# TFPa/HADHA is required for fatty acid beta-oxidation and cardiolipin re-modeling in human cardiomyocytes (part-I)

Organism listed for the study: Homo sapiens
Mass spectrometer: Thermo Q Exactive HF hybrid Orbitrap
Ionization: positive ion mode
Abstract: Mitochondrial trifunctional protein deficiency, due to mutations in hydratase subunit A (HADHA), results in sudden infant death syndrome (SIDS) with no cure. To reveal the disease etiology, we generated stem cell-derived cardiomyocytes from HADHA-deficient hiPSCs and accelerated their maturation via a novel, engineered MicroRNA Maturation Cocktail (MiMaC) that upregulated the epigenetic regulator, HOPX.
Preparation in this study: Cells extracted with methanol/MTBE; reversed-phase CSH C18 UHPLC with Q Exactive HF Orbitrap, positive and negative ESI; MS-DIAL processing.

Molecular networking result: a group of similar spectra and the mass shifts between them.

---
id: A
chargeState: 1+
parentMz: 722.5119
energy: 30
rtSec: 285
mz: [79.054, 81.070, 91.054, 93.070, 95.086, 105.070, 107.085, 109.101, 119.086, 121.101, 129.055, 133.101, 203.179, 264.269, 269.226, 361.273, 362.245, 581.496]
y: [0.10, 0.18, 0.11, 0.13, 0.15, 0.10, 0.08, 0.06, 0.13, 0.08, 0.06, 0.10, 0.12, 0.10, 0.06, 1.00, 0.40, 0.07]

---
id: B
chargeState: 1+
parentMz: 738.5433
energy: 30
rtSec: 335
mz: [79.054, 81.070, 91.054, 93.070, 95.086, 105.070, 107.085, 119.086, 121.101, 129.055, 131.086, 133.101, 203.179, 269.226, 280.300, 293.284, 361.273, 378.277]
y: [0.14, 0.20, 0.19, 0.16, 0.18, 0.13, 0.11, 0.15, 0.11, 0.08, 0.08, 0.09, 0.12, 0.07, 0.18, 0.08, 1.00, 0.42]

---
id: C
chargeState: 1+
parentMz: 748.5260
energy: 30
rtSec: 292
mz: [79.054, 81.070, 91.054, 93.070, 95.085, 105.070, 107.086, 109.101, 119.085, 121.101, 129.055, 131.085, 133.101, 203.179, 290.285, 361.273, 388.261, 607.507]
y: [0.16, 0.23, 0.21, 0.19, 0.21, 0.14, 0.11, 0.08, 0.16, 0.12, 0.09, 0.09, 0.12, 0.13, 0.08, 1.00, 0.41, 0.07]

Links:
B - A: 16.031 (+CH4)
C - A: 26.014 (+C2H2)

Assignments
B: Likely formula C42H76NO7P ([M+H]+, ion C42H77NO7P+). Class: Glycerophospholipids.
A: Assigned ions: 362.245 C18H37NO4P+, 361.273 C23H37O3+, 81.070 C6H9+. [M+H]+ of PE O-36:6, C41H72NO7P.
C: Peaks explained: 388.261 C20H39NO4P+, 361.273 C23H37O3+, 95.085 C7H11+, 81.070 C6H9+. Likely formula C43H74NO7P ([M+H]+, ion C43H75NO7P+). Class: Glycerophospholipids.
